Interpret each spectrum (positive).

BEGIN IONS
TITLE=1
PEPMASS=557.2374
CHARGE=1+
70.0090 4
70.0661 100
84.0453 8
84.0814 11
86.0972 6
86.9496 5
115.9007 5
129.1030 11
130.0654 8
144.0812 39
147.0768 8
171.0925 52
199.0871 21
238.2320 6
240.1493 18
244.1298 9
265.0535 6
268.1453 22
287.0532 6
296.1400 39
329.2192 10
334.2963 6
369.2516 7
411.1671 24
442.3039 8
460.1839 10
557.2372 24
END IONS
C26H33N6O8+; most likely C26H32N6O8 as [M+H]+. No structure assigned. Class: Carboxylic acids and derivatives. It comes off at 6.0 min.
Fragment ions: 557.2372: C26H33N6O8+ precursor; 460.1839: C21H26N5O7+ (loss of C5H7NO); 411.1671: C21H23N4O5+; 296.1400: C17H18N3O2+; 287.0532: C11H7N6O4+; 268.1453: C16H18N3O+; 244.1298: C10H18N3O4+; 199.0871: C12H11N2O+; 171.0925: C11H11N2+; 147.0768: C5H11N2O3+; 144.0812: C10H10N+; 130.0654: C9H8N+; 129.1030: C6H13N2O+; 86.0972: C5H12N+; 84.0814: C5H10N+; 84.0453: C4H6NO+; 70.0661: C4H8N+
Structure candidates for C26H32N6O8 [M+H]+, most likely first: NC(=O)CCC(NC(=O)C(CC(=O)O)NC(=O)C1Cc2c([nH]c3ccccc23)CN1C(=O)C1CCCN1)C(=O)O (in silico): 0.10; not listed: 0.90

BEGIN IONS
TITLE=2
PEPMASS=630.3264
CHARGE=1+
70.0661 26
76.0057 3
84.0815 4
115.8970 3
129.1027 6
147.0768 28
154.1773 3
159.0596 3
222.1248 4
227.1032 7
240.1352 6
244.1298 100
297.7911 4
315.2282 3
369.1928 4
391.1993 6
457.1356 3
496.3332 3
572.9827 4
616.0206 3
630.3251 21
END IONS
C30H44N7O8+; most likely C30H43N7O8 as [M+H]+. No structure assigned. Class: Polypeptides. It comes off at 6.1 min.
Fragment ions: 630.3251: C30H44N7O8+ precursor; 391.1993: C19H27N4O5+; 244.1298: C10H18N3O4+; 240.1352: C11H18N3O3+; 227.1032: C10H15N2O4+; 222.1248: C11H16N3O2+; 147.0768: C5H11N2O3+; 129.1027: C6H13N2O+; 70.0661: C4H8N+
Structure candidates for C30H43N7O8 [M+H]+, most likely first: NCCCCC(NC(=O)C1CCC(=O)N1)C(=O)NC(Cc1ccccc1)C(=O)N1CCCC1C(=O)NC(CCC(N)=O)C(=O)O (in silico): 0.23; not listed: 0.77

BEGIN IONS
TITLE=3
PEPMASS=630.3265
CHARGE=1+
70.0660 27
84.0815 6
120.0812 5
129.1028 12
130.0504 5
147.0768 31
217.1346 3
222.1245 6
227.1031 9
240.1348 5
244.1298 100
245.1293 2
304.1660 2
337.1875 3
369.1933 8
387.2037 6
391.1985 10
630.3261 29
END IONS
C30H44N7O8+; most likely C30H43N7O8 as [M+H]+. No structure assigned. Class: Polypeptides. It comes off at 6.4 min.
Fragment ions: 630.3261: C30H44N7O8+ precursor; 391.1985: C19H27N4O5+; 244.1298: C10H18N3O4+; 240.1348: C11H18N3O3+; 227.1031: C10H15N2O4+; 222.1245: C11H16N3O2+; 147.0768: C5H11N2O3+; 130.0504: C5H8NO3+; 129.1028: C6H13N2O+; 120.0812: C8H10N+; 84.0815: C5H10N+; 70.0660: C4H8N+
Structure candidates for C30H43N7O8 [M+H]+, most likely first: NCCCCC(NC(=O)C1CCC(=O)N1)C(=O)NC(Cc1ccccc1)C(=O)N1CCCC1C(=O)NC(CCC(N)=O)C(=O)O (in silico): 0.23; not listed: 0.77

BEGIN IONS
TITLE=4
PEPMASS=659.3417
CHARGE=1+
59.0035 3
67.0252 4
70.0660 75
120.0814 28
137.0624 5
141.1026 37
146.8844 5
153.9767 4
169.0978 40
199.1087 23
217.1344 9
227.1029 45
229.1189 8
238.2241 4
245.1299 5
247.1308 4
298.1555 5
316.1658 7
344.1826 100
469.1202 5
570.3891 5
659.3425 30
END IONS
C32H47N6O9+; most likely C32H46N6O9 as [M+H]+. No structure assigned. Class: Carboxylic acids and derivatives. It comes off at 6.0 min.
Fragment ions: 659.3425: C32H47N6O9+ precursor; 344.1826: C15H26N3O6+; 298.1555: C17H20N3O2+; 245.1299: C14H17N2O2+; 229.1189: C10H17N2O4+; 227.1029: C10H15N2O4+; 217.1344: C13H17N2O+; 199.1087: C9H15N2O3+; 169.0978: C8H13N2O2+; 141.1026: C7H13N2O+; 120.0814: C8H10N+; 70.0660: C4H8N+
Structure candidates for C32H46N6O9 [M+H]+, most likely first: CC(N)C(=O)N1CCCC1C(=O)NC(Cc1ccccc1)C(=O)N1CCCC1C(=O)NC(CCC(=O)O)C(=O)NC(C(=O)O)C(C)C (in silico): 0.24; not listed: 0.76

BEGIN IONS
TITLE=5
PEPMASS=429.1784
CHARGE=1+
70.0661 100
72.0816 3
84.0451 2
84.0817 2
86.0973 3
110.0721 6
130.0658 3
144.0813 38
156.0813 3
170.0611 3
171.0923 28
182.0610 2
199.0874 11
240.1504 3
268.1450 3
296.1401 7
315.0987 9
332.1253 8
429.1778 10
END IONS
C21H25N4O6+; most likely C21H24N4O6 as [M+H]+. No structure assigned. Class: Carboxylic acids and derivatives. It comes off at 6.2 min.
Fragment ions: 429.1778: C21H25N4O6+ precursor; 332.1253: C16H18N3O5+ (loss of C5H7NO); 315.0987: C16H15N2O5+; 296.1401: C17H18N3O2+; 199.0874: C12H11N2O+; 171.0923: C11H11N2+; 144.0813: C10H10N+; 110.0721: C5H8N3+; 70.0661: C4H8N+
Structure candidates for C21H24N4O6 [M+H]+, most likely first: O=C(O)CC(NC(=O)C1Cc2c([nH]c3ccccc23)CN1C(=O)C1CCCN1)C(=O)O (in silico): 0.22; not listed: 0.78

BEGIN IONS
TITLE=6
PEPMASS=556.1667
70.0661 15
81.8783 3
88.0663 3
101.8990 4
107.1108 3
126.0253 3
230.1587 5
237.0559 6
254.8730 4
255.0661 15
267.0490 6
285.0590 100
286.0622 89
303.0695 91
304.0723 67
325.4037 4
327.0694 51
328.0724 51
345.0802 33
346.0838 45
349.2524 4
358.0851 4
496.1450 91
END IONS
Unassigned. It comes off at 6.2 min.

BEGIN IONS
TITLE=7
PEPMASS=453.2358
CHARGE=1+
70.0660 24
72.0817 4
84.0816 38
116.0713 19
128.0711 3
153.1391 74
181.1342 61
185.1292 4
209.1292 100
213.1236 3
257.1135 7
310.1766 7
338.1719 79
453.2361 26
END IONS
C21H33N4O7+; most likely C21H32N4O7 as [M+H]+. No structure assigned. It comes off at 6.2 min.
Fragment ions: 453.2361: C21H33N4O7+ precursor; 338.1719: C16H24N3O5+; 310.1766: C15H24N3O4+; 257.1135: C11H17N2O5+; 209.1292: C11H17N2O2+; 181.1342: C10H17N2O+; 153.1391: C9H17N2+; 116.0713: C5H10NO2+; 84.0816: C5H10N+; 72.0817: C4H10N+; 70.0660: C4H8N+

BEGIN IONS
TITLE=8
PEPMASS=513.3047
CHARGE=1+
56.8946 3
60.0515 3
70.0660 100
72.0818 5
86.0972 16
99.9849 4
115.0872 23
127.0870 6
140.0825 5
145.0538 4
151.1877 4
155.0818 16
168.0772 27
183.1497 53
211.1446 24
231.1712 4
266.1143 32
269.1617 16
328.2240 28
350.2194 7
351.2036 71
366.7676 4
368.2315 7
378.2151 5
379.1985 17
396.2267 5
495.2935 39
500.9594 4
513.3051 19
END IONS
C23H41N6O7+; most likely C23H40N6O7 as [M+H]+. No structure assigned. Class: Polypeptides. It comes off at 6.3 min.
Fragment ions: 513.3051: C23H41N6O7+ precursor; 495.2935: C23H39N6O6+ (loss of H2O); 379.1985: C18H27N4O5+; 378.2151: C18H28N5O4+; 368.2315: C17H30N5O4+; 351.2036: C17H27N4O4+; 328.2240: C16H30N3O4+; 269.1617: C12H21N4O3+; 266.1143: C12H16N3O4+; 231.1712: C11H23N2O3+; 211.1446: C11H19N2O2+; 183.1497: C10H19N2O+; 168.0772: C7H10N3O2+; 155.0818: C7H11N2O2+; 140.0825: C6H10N3O+; 127.0870: C6H11N2O+; 115.0872: C5H11N2O+; 86.0972: C5H12N+; 72.0818: C4H10N+; 70.0660: C4H8N+

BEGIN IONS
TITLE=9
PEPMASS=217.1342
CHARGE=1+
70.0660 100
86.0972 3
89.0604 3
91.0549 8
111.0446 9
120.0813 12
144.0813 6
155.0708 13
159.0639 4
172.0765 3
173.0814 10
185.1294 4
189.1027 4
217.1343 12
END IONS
C13H17N2O+; most likely C13H16N2O as [M+H]+. No structure assigned. It comes off at 6.1 min.
Fragment ions: 217.1343: C13H17N2O+ precursor; 144.0813: C10H10N+ (loss of C3H7NO); 120.0813: C8H10N+ (loss of C5H7NO); 91.0549: C7H7+; 70.0660: C4H8N+

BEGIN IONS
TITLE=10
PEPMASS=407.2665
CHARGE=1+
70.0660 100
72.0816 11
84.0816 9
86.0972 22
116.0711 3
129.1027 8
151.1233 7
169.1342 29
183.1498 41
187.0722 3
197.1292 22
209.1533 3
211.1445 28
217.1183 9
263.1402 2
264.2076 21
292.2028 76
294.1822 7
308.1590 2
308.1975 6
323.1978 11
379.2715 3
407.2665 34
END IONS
Ion formula C21H35N4O4+; adduct and structure open. It comes off at 6.4 min.
Fragment ions: 407.2665: C21H35N4O4+ precursor; 323.1978: C17H27N2O4+ (loss of C4H8N2); 308.1975: C16H26N3O3+ (loss of C5H9NO); 294.1822: C15H24N3O3+; 292.2028: C16H26N3O2+; 264.2076: C15H26N3O+; 217.1183: C9H17N2O4+; 211.1445: C11H19N2O2+; 197.1292: C10H17N2O2+; 183.1498: C10H19N2O+; 169.1342: C9H17N2O+; 151.1233: C9H15N2+; 129.1027: C6H13N2O+; 86.0972: C5H12N+; 84.0816: C5H10N+; 72.0816: C4H10N+; 70.0660: C4H8N+

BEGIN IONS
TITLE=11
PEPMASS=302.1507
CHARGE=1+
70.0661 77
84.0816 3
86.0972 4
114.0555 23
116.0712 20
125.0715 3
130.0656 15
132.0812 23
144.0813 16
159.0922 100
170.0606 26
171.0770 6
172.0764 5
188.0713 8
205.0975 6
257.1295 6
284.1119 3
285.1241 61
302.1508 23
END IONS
Ion formula C16H20N3O3+; adduct and structure open. Class: Carboxylic acids and derivatives. May be an in-source fragment. It comes off at 6.1 min.
Fragment ions: 302.1508: C16H20N3O3+ precursor; 285.1241: C16H17N2O3+ (loss of NH3); 257.1295: C15H17N2O2+ (loss of CH3NO); 205.0975: C11H13N2O2+ (loss of C5H7NO); 188.0713: C11H10NO2+; 172.0764: C11H10NO+; 171.0770: C7H11N2O3+; 170.0606: C11H8NO+; 159.0922: C10H11N2+; 144.0813: C10H10N+; 132.0812: C9H10N+; 130.0656: C9H8N+; 116.0712: C5H10NO2+; 114.0555: C5H8NO2+; 70.0661: C4H8N+

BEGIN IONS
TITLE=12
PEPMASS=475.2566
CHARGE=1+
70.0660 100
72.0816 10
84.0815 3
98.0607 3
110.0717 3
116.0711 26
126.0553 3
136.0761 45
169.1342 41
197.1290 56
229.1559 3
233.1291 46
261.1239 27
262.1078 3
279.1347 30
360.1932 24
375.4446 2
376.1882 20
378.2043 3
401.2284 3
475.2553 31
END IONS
C24H35N4O6+; most likely C24H34N4O6 as [M+H]+. No structure assigned. Class: Polypeptides. It comes off at 6.3 min.
Fragment ions: 475.2553: C24H35N4O6+ precursor; 376.1882: C19H26N3O5+ (loss of C5H9NO); 360.1932: C19H26N3O4+; 279.1347: C14H19N2O4+; 261.1239: C14H17N2O3+; 233.1291: C13H17N2O2+; 197.1290: C10H17N2O2+; 169.1342: C9H17N2O+; 136.0761: C8H10NO+; 116.0711: C5H10NO2+; 72.0816: C4H10N+; 70.0660: C4H8N+
Structure candidates for C24H34N4O6 [M+H]+, most likely first: CC(C)C(N)C(=O)N1CCCC1C(=O)NC(Cc1ccc(O)cc1)C(=O)N1CCCC1C(=O)O (in silico): 0.22; not listed: 0.78

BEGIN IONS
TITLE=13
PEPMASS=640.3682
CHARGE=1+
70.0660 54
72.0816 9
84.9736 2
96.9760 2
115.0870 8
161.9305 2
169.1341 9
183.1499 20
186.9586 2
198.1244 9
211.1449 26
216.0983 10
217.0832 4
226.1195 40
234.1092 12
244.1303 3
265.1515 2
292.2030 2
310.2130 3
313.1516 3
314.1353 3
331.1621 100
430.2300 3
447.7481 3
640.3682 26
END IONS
Ion formula C29H50N7O9+; adduct and structure open. Class: Polypeptides. It comes off at 6.4 min.
Fragment ions: 640.3682: C29H50N7O9+ precursor; 331.1621: C13H23N4O6+; 234.1092: C8H16N3O5+; 226.1195: C10H16N3O3+; 216.0983: C8H14N3O4+; 211.1449: C11H19N2O2+; 198.1244: C9H16N3O2+; 183.1499: C10H19N2O+; 169.1341: C9H17N2O+; 115.0870: C5H11N2O+; 72.0816: C4H10N+; 70.0660: C4H8N+

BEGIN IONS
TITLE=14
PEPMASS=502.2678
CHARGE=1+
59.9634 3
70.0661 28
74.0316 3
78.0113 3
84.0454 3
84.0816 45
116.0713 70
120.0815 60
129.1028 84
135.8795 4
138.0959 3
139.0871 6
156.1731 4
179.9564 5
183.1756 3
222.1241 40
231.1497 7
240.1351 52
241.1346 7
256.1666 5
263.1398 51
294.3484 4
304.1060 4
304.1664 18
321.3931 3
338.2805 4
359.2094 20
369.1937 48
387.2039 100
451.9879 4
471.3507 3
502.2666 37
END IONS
C25H36N5O6+; most likely C25H35N5O6 as [M+H]+. No structure assigned. It comes off at 6.0 min.
Fragment ions: 502.2666: C25H36N5O6+ precursor; 387.2039: C20H27N4O4+; 369.1937: C20H25N4O3+; 359.2094: C19H27N4O3+; 304.1664: C16H22N3O3+; 263.1398: C14H19N2O3+; 256.1666: C12H22N3O3+; 241.1346: C15H17N2O+; 240.1351: C11H18N3O3+; 231.1497: C14H19N2O+; 222.1241: C11H16N3O2+; 139.0871: C7H11N2O+; 129.1028: C6H13N2O+; 120.0815: C8H10N+; 116.0713: C5H10NO2+; 84.0816: C5H10N+; 70.0661: C4H8N+
Structure candidates for C25H35N5O6 [M+H]+, most likely first: NCCCCC(NC(=O)C1CCC(=O)N1)C(=O)NC(Cc1ccccc1)C(=O)N1CCCC1C(=O)O (in silico): 0.20; not listed: 0.80

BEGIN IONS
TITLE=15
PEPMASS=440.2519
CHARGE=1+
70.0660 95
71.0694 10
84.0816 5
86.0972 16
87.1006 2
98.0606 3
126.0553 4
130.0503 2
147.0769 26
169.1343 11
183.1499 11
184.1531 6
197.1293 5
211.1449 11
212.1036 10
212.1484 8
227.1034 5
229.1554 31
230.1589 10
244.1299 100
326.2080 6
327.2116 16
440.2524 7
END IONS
C20H34N5O6+; most likely C20H33N5O6 as [M+H]+. No structure assigned. Class: Polypeptides. It comes off at 6.4 min.
Fragment ions: 440.2524: C20H34N5O6+ precursor; 326.2080: C16H28N3O4+; 244.1299: C10H18N3O4+; 229.1554: C11H21N2O3+; 227.1034: C10H15N2O4+; 212.1036: C9H14N3O3+; 211.1449: C11H19N2O2+; 197.1293: C10H17N2O2+; 183.1499: C10H19N2O+; 169.1343: C9H17N2O+; 147.0769: C5H11N2O3+; 126.0553: C6H8NO2+; 86.0972: C5H12N+; 84.0816: C5H10N+; 70.0660: C4H8N+
Structure candidates for C20H33N5O6 [M+H]+, most likely first: CC(C)C(NC(=O)C1CCCN1)C(=O)N1CCCC1C(=O)NC(CCC(N)=O)C(=O)O (in silico): 0.07; CC(C)C(N)C(=O)N1CCCC1C(=O)N1CCCC1C(=O)NC(CCC(N)=O)C(=O)O (in silico): 0.03; not listed: 0.90

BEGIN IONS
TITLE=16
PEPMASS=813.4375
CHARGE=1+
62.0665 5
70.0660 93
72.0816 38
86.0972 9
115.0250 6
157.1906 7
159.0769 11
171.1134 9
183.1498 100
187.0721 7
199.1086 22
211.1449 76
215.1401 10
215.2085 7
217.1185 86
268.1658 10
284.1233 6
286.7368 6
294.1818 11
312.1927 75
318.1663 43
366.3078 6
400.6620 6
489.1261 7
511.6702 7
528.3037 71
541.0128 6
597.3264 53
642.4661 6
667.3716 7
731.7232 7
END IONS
C36H61N8O13+; most likely C36H60N8O13 as [M+H]+. No structure assigned. Class: Polypeptides. It comes off at 6.5 min.
Fragment ions: 312.1927: C15H26N3O4+; 294.1818: C15H24N3O3+; 268.1658: C13H22N3O3+; 217.1185: C9H17N2O4+; 215.1401: C10H19N2O3+; 211.1449: C11H19N2O2+; 199.1086: C9H15N2O3+; 187.0721: C7H11N2O4+; 183.1498: C10H19N2O+; 171.1134: C8H15N2O2+; 159.0769: C6H11N2O3+; 86.0972: C5H12N+; 72.0816: C4H10N+; 70.0660: C4H8N+

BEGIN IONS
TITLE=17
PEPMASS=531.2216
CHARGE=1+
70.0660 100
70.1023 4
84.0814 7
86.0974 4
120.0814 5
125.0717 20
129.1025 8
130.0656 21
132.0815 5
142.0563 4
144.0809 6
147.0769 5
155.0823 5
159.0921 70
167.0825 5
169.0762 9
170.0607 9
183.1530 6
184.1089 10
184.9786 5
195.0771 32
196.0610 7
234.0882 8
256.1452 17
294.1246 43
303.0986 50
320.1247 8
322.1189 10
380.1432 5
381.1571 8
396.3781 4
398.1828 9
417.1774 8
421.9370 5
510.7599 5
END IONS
C24H31N6O8+; most likely C24H30N6O8 as [M+H]+. No structure assigned. It comes off at 6.3 min.
Fragment ions: 417.1774: C20H25N4O6+; 320.1247: C15H18N3O5+; 303.0986: C15H15N2O5+; 294.1246: C17H16N3O2+; 256.1452: C15H18N3O+; 234.0882: C11H12N3O3+; 196.0610: C9H10NO4+; 195.0771: C9H11N2O3+; 184.1089: C8H14N3O2+; 170.0607: C11H8NO+; 169.0762: C11H9N2+; 167.0825: C8H11N2O2+; 159.0921: C10H11N2+; 155.0823: C7H11N2O2+; 147.0769: C5H11N2O3+; 144.0809: C10H10N+; 132.0815: C9H10N+; 130.0656: C9H8N+; 129.1025: C6H13N2O+; 125.0717: C6H9N2O+; 120.0814: C8H10N+; 86.0974: C5H12N+; 84.0814: C5H10N+; 70.0660: C4H8N+
Structure candidates for C24H30N6O8 [M+H]+, most likely first: NC(=O)CC(N)C(=O)N1CCCC1C(=O)NC(Cc1c[nH]c2ccccc12)C(=O)NC(CC(=O)O)C(=O)O (in silico): 0.22; not listed: 0.78

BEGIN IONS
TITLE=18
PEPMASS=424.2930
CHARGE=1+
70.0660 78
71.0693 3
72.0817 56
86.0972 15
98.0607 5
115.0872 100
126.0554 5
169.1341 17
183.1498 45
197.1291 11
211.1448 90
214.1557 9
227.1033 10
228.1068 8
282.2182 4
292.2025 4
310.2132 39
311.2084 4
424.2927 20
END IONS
C21H38N5O4+; most likely C21H37N5O4 as [M+H]+. No structure assigned. Class: Polypeptides. It comes off at 6.5 min.
Fragment ions: 424.2927: C21H38N5O4+ precursor; 310.2132: C16H28N3O3+; 282.2182: C15H28N3O2+; 227.1033: C10H15N2O4+; 214.1557: C10H20N3O2+; 211.1448: C11H19N2O2+; 197.1291: C10H17N2O2+; 183.1498: C10H19N2O+; 169.1341: C9H17N2O+; 126.0554: C6H8NO2+; 115.0872: C5H11N2O+; 98.0607: C5H8NO+; 86.0972: C5H12N+; 72.0817: C4H10N+; 70.0660: C4H8N+

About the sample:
Organism: Bacillus amyloliquefaciens
Acquired on: Q Exactive
Preparation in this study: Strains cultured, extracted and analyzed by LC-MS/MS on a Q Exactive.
Strain: GZYCT-4
Dataset: Tiny Earth JGI strains Batch 1
Repository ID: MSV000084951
